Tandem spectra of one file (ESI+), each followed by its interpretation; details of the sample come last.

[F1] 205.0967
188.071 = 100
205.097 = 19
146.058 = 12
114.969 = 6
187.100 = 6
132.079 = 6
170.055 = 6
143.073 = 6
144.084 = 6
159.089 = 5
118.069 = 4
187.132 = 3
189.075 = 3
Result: [M+H]+ of Tryptophan (C11H12N2O2); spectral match. NC(Cc1c[nH]c2ccccc12)C(=O)O Ambiguous: O=C(O)CNCc1c[nH]c2ccccc12 fits too. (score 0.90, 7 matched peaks). Retention time: 71 s.
Annotated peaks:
  132.079 C9H10N+ (C2H3NO2 lost)
  188.071 C11H10NO2+ (NH3 lost)
  205.097 C11H13N2O2+ precursor

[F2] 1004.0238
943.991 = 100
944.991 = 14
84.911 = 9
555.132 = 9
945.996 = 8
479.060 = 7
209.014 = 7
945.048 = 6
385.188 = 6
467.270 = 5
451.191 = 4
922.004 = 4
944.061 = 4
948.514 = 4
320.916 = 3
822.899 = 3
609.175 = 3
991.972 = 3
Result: Not annotated. Retention time: 81 s.

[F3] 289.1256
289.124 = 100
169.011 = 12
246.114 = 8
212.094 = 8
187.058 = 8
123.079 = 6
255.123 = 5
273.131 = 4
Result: No annotation. Retention time: 132 s.

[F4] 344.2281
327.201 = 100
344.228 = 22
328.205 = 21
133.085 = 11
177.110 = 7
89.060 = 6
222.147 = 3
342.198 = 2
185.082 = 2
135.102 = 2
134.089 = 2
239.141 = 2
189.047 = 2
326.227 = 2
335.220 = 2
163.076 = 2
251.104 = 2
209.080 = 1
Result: heptaethylene glycol, OCCOCCOCCOCCOCCOCCOCCO; C14H30O8, [M+NH4]+. No standard was run. Class: Organooxygen compounds. Retention time: 136 s.
Possible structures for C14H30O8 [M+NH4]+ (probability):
  0.94 heptaethylene glycol, OCCOCCOCCOCCOCCOCCOCCO
  0.06 other
Annotated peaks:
  89.060 C4H9O2+
  133.085 C6H13O3+
  327.201 C14H31O8+ (NH3 lost)
  344.228 C14H34NO8+ precursor

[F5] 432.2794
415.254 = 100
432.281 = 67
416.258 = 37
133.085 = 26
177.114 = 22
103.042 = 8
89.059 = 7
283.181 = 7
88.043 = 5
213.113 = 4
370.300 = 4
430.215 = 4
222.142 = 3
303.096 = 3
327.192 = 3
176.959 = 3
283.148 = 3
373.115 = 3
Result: Composition C18H42NO10+; not identified further. Retention time: 150 s.
Annotated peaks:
  89.059 C4H9O2+
  133.085 C6H13O3+
  213.113 C11H17O4+
  415.254 C18H39O10+ (NH3 lost)
  432.281 C18H42NO10+ precursor

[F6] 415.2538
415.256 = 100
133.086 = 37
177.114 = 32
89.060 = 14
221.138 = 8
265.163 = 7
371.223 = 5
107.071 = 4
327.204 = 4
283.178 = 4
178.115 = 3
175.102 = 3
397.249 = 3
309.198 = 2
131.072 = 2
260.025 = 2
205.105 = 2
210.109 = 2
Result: [M+H]+ of Nonaethylene glycol (C18H38O10); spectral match. C(COCCOCCOCCO)OCCOCCOCCOCCOCCO. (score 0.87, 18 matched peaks) May be an in-source fragment of F5. Retention time: 152 s.
Annotated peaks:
  89.060 C4H9O2+
  107.071 C4H11O3+
  133.086 C6H13O3+
  221.138 C10H21O5+
  265.163 C12H25O6+
  415.256 C18H39O10+ precursor

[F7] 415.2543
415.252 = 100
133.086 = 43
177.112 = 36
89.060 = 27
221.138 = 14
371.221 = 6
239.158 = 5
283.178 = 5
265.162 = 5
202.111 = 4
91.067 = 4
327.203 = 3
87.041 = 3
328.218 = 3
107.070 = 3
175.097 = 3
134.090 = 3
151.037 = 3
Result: C18H38O10, [M+H]+: Nonaethylene glycol or an isomer (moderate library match). OCCOCCOCCOCCOCCOCCOCCOCCOCCO. (Organooxygen compounds). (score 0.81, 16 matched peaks). Retention time: 154 s.
Annotated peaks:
  89.060 C4H9O2+
  107.070 C4H11O3+
  133.086 C6H13O3+
  175.097 C8H15O4+
  177.112 C8H17O4+
  221.138 C10H21O5+
  265.162 C12H25O6+
  327.203 C14H31O8+ (C4H8O2 lost)
  415.252 C18H39O10+ precursor

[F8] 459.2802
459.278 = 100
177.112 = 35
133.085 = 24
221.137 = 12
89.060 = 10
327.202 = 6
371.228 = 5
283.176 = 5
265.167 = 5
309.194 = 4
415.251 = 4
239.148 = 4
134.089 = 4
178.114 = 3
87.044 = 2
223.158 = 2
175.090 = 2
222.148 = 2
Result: Neutral formula C20H42O11 ([M+H]+); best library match decaethylene glycol, SMILES OCCOCCOCCOCCOCCOCCOCCOCCOCCOCCO. Retention time: 159 s.
Annotated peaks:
  87.044 C4H7O2+
  89.060 C4H9O2+
  133.085 C6H13O3+
  177.112 C8H17O4+
  221.137 C10H21O5+
  239.148 C10H23O6+
  283.176 C12H27O7+
  327.202 C14H31O8+
  371.228 C16H35O9+ (C4H8O2 lost)
  415.251 C18H39O10+ (C2H4O lost)
  459.278 C20H43O11+ precursor

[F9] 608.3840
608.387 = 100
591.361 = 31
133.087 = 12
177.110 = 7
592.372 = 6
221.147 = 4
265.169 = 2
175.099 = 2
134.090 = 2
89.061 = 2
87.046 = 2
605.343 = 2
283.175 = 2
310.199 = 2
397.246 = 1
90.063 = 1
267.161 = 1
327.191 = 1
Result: HO-PEG13-OH, OCCOCCOCCOCCOCCOCCOCCOCCOCCOCCOCCOCCOCCO; C26H54O14, [M+NH4]+. No standard was run. Class: Organooxygen compounds. Retention time: 175 s.
Possible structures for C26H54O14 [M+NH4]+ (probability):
  0.98 HO-PEG13-OH, OCCOCCOCCOCCOCCOCCOCCOCCOCCOCCOCCOCCOCCO
  0.02 other
Annotated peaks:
  89.061 C4H9O2+
  133.087 C6H13O3+
  283.175 C12H27O7+
  310.199 C17H28NO4+
  591.361 C26H55O14+ (NH3 lost)
  608.387 C26H58NO14+ precursor

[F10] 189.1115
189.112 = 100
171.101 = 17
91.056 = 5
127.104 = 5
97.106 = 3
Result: C9H17O4+; most likely C9H16O4 as [M+H]+. No structure assigned. Retention time: 186 s.
Possible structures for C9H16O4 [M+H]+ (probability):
  0.37 Azelaic acid, O=C(O)CCCCCCCC(=O)O
  0.63 other
Annotated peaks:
  171.101 C9H15O3+ (H2O lost)
  189.112 C9H17O4+ precursor

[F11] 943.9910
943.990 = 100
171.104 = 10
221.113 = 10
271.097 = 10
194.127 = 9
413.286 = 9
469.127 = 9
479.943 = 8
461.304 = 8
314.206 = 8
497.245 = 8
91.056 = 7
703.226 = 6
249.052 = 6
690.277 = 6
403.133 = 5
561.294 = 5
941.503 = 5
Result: Unassigned. Retention time: 190 s.

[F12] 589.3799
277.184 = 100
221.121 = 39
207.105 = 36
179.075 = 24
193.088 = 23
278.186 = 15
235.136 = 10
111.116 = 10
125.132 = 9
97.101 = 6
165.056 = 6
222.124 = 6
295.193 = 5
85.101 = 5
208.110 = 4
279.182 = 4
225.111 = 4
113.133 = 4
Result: Composition C28H61O8S2+; not identified further. Retention time: 273 s.
Annotated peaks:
  85.101 C6H13+
  97.101 C7H13+
  111.116 C8H15+
  125.132 C9H17+
  165.056 C6H13O3S+
  179.075 C7H15O3S+
  193.088 C8H17O3S+
  207.105 C9H19O3S+
  221.121 C10H21O3S+
  235.136 C11H23O3S+
  277.184 C14H29O3S+
  295.193 C14H31O4S+

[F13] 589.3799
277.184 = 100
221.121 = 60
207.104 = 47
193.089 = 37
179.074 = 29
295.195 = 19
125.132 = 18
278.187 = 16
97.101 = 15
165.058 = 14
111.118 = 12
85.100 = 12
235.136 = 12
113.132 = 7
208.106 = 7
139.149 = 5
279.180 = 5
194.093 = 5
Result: Composition C28H61O8S2+; not identified further. Retention time: 277 s.
Annotated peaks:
  85.100 C6H13+
  97.101 C7H13+
  111.118 C8H15+
  113.132 C8H17+
  125.132 C9H17+
  139.149 C10H19+
  165.058 C6H13O3S+
  179.074 C7H15O3S+
  193.089 C8H17O3S+
  207.104 C9H19O3S+
  221.121 C10H21O3S+
  235.136 C11H23O3S+
  277.184 C14H29O3S+
  295.195 C14H31O4S+

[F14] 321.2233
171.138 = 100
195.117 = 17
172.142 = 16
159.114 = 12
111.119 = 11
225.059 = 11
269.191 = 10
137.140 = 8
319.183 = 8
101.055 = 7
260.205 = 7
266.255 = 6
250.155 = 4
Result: Unknown. Retention time: 290 s.

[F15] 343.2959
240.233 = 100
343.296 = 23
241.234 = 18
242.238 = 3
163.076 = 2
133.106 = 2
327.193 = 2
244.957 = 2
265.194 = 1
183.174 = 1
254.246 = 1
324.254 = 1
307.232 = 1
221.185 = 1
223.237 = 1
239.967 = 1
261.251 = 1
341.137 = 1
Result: Composition C19H39N2O3+; not identified further. Class: Carboxylic acids and derivatives. Retention time: 295 s.
Annotated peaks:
  240.233 C15H30NO+
  343.296 C19H39N2O3+ precursor

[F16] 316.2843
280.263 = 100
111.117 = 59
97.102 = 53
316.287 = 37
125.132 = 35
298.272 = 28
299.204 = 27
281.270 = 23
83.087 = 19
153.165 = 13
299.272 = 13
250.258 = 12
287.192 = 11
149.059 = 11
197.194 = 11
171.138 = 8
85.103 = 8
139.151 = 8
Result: Composition C18H38NO3+; not identified further. Retention time: 303 s.
Annotated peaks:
  83.087 C6H11+
  97.102 C7H13+
  111.117 C8H15+
  125.132 C9H17+
  153.165 C11H21+
  171.138 C10H19O2+
  280.263 C18H34NO+ (2 H2O lost)
  298.272 C18H36NO2+ (H2O lost)
  316.287 C18H38NO3+ precursor

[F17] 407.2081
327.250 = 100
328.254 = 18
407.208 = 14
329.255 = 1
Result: C17H36NaO7S+; most likely C17H36O7S as [M+Na]+. No structure assigned. Retention time: 319 s.
Possible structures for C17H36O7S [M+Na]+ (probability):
  0.46 2-[2-(2-undecoxyethoxy)ethoxy]ethyl hydrogen sulfate, CCCCCCCCCCCOCCOCCOCCOS(=O)(=O)O
  0.54 other
Annotated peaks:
  327.250 C17H36NaO4+ (SO3 lost)
  407.208 C17H36NaO7S+ precursor

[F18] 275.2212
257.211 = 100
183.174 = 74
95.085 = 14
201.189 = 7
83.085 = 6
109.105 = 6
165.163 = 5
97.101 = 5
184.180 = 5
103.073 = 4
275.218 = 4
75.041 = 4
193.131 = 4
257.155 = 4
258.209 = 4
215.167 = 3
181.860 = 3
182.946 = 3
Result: Lipid MG 12:0 (C15H30O4, [M+H]+); chains and positions are not fixed. Retention time: 349 s.
Annotated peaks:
  83.085 C6H11+
  95.085 C7H11+
  97.101 C7H13+
  165.163 C12H21+
  183.174 C12H23O+ (C3H8O3 lost)
  257.211 C15H29O3+ (H2O lost)
  275.218 C15H31O4+ precursor

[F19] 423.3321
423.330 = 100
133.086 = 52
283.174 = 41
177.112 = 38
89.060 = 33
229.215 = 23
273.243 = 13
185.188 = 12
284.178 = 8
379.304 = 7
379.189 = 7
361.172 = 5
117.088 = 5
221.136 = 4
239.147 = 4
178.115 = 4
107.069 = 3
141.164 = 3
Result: C22H47O7+; most likely C22H46O7 as [M+H]+. No structure assigned. Class: Organooxygen compounds. Retention time: 357 s.
Possible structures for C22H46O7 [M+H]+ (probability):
  0.47 CCCCCCCCCCOCCOCCOCCOCCOCCOCCO
  0.04 CC(C)CCCCCCCOCCOCCOCCOCCOCCOCCO
  0.04 CCCCCC(CCC)COCCOCCOCCOCCOCCOCCO
  0.45 other
Annotated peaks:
  89.060 C4H9O2+
  107.069 C4H11O3+
  133.086 C6H13O3+
  141.164 C10H21+
  177.112 C8H17O4+
  221.136 C10H21O5+
  229.215 C14H29O2+
  239.147 C10H23O6+
  273.243 C16H33O3+
  283.174 C12H27O7+
  379.304 C20H43O6+ (C2H4O lost)
  423.330 C22H47O7+ precursor

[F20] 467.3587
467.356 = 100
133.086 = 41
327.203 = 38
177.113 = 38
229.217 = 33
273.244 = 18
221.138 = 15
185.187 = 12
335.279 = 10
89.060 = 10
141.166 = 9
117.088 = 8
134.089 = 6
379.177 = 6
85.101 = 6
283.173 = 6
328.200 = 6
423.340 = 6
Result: C24H51O8+; most likely C24H50O8 as [M+H]+. No structure assigned. Class: Organooxygen compounds. Retention time: 357 s.
Possible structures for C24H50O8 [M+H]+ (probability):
  0.30 CCCCCCCCCCOCCOCCOCCOCCOCCOCCOCCO
  0.70 other
Annotated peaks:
  85.101 C6H13+
  89.060 C4H9O2+
  133.086 C6H13O3+
  177.113 C8H17O4+
  221.138 C10H21O5+
  229.217 C14H29O2+
  283.173 C12H27O7+
  327.203 C14H31O8+
  335.279 C18H39O5+
  467.356 C24H51O8+ precursor

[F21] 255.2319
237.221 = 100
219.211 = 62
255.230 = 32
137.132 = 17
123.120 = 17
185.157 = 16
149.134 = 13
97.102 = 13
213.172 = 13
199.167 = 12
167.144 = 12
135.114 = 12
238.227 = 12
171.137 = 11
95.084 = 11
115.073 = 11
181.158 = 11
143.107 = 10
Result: Composition C16H31O2+; not identified further. Retention time: 364 s.
Possible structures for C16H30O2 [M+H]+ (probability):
  0.13 5-hexadecanolide, CCCCCCCCCCCC1CCCC(=O)O1
  0.06 5-Dodecyldihydro-2(3H)-furanone, CCCCCCCCCCCCC1CCC(=O)O1
  0.81 other
Annotated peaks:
  97.102 C7H13+
  137.132 C10H17+
  143.107 C8H15O2+
  167.144 C11H19O+ (C5H12O lost)
  171.137 C10H19O2+ (C6H12 lost)
  181.158 C12H21O+ (C4H10O lost)
  199.167 C12H23O2+ (C4H8 lost)
  219.211 C16H27+ (2 H2O lost)
  237.221 C16H29O+ (H2O lost)
  255.230 C16H31O2+ precursor

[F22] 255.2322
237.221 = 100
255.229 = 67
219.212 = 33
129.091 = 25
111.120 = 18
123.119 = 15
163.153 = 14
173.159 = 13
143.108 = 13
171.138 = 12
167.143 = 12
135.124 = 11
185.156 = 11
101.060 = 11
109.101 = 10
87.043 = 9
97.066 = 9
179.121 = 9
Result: Composition C16H31O2+; not identified further. Retention time: 365 s.
Possible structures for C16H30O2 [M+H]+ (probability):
  0.10 5-Dodecyldihydro-2(3H)-furanone, CCCCCCCCCCCCC1CCC(=O)O1
  0.90 other
Annotated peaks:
  87.043 C4H7O2+
  97.066 C6H9O+
  101.060 C5H9O2+
  109.101 C8H13+
  129.091 C7H13O2+
  143.108 C8H15O2+
  167.143 C11H19O+ (C5H12O lost)
  171.138 C10H19O2+ (C6H12 lost)
  219.212 C16H27+ (2 H2O lost)
  237.221 C16H29O+ (H2O lost)
  255.229 C16H31O2+ precursor

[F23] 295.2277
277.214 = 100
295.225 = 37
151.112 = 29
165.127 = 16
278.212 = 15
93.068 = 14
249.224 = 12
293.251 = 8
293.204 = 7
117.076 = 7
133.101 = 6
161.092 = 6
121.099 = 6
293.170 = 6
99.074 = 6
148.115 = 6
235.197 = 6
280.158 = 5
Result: C18H31O3+; most likely C18H30O3 as [M+H]+. No structure assigned. Retention time: 368 s.
Annotated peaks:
  133.101 C10H13+
  151.112 C10H15O+
  165.127 C11H17O+
  277.214 C18H29O2+ (H2O lost)
  295.225 C18H31O3+ precursor

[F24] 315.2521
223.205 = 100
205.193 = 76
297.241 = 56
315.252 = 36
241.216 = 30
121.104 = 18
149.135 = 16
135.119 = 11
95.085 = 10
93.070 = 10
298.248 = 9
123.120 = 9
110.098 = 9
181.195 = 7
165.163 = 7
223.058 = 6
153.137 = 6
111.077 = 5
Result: C18H35O4+; most likely C18H34O4 as [M+H]+. No structure assigned. Class: Glycerolipids. Retention time: 384 s.
Annotated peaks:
  93.070 C7H9+
  95.085 C7H11+
  165.163 C12H21+
  181.195 C13H25+
  205.193 C15H25+
  223.205 C15H27O+ (C3H8O3 lost)
  241.216 C15H29O2+ (C3H6O2 lost)
  297.241 C18H33O3+ (H2O lost)
  315.252 C18H35O4+ precursor

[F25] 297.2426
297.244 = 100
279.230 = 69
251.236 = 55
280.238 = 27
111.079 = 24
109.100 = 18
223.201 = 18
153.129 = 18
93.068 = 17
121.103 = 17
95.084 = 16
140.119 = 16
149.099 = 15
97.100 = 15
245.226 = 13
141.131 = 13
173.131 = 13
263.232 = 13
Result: Composition C18H33O3+; not identified further. Retention time: 387 s.
Annotated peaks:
  97.100 C7H13+
  109.100 C8H13+
  111.079 C7H11O+
  251.236 C17H31O+ (CH2O2 lost)
  279.230 C18H31O2+ (H2O lost)
  297.244 C18H33O3+ precursor

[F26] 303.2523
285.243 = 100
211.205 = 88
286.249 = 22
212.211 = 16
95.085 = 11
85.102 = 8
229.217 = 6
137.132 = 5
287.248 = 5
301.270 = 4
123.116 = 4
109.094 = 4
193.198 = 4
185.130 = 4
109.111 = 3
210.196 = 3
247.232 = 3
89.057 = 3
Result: C17H34O4, [M+H]+: MG 14:0 or an isomer (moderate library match). Branching and the place of the chain on the backbone are not determined. Belongs to monoacylglycerol. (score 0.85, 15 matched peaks). Retention time: 394 s.
Annotated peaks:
  95.085 C7H11+
  123.116 C9H15+
  137.132 C10H17+
  211.205 C14H27O+ (C3H8O3 lost)
  229.217 C14H29O2+ (C3H6O2 lost)
  285.243 C17H33O3+ (H2O lost)

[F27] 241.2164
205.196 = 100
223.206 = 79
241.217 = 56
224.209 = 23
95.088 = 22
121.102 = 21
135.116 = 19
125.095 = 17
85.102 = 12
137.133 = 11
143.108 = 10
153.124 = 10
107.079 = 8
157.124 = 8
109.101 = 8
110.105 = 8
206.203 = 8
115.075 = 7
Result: C15H29O2+; most likely C15H28O2 as [M+H]+. No structure assigned. Retention time: 413 s.
Annotated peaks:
  85.102 C6H13+
  109.101 C8H13+
  115.075 C6H11O2+
  121.102 C9H13+
  125.095 C8H13O+
  137.133 C10H17+
  205.196 C15H25+ (2 H2O lost)
  223.206 C15H27O+ (H2O lost)
  241.217 C15H29O2+ precursor

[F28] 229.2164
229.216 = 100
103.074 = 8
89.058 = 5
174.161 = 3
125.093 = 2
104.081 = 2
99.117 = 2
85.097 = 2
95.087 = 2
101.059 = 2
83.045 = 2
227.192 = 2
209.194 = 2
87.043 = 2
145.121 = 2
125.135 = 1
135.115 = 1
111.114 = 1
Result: C14H29O2+; most likely C14H28O2 as [M+H]+. No structure assigned. Retention time: 416 s.
Possible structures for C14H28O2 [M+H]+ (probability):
  0.38 Ethyl dodecanoate, CCCCCCCCCCCC(=O)OCC
  0.15 Dodecyl acetate, CCCCCCCCCCCCOC(C)=O
  0.06 Methyl tridecanoate, CCCCCCCCCCCCC(=O)OC
  0.05 Myristic acid, CCCCCCCCCCCCCC(=O)O
  0.36 other
Annotated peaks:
  87.043 C4H7O2+
  99.117 C7H15+
  101.059 C5H9O2+
  103.074 C5H11O2+
  145.121 C8H17O2+ (C6H12 lost)
  229.216 C14H29O2+ precursor

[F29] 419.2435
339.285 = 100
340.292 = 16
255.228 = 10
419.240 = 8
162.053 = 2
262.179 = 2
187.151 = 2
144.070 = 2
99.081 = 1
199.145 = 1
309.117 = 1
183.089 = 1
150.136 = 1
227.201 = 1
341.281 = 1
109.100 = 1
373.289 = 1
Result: C19H40NaO6S+; most likely C19H40O6S as [M+Na]+. No structure assigned. Class: Organic sulfuric acids and derivatives. Retention time: 418 s.
Possible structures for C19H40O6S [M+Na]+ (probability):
  0.20 2-(2-pentadecoxyethoxy)ethyl hydrogen sulfate, CCCCCCCCCCCCCCCOCCOCCOS(=O)(=O)O
  0.07 1,3-bis(2-ethylhexoxy)propan-2-yl hydrogen sulfate, CCCCC(CC)COCC(COCC(CC)CCCC)OS(=O)(=O)O
  0.06 [(2R)-3-hexadecoxy-2-hydroxypropyl] hydrogen sulfate, CCCCCCCCCCCCCCCCOCC(O)COS(=O)(=O)O
  0.05 1,3-bis(6-methylheptoxy)propan-2-yl hydrogen sulfate, CC(C)CCCCCOCC(COCCCCCC(C)C)OS(=O)(=O)O
  0.62 other
Annotated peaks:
  339.285 C19H40NaO3+ (SO3 lost)
  419.240 C19H40NaO6S+ precursor

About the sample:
Organism or sample type: Homo sapiens
MS platform: maXis
Preparation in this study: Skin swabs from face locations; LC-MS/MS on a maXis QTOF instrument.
Time: day 14, 0 hours after use
Treatment: Colgate facial cleanser
Material: facial skin swab
Study: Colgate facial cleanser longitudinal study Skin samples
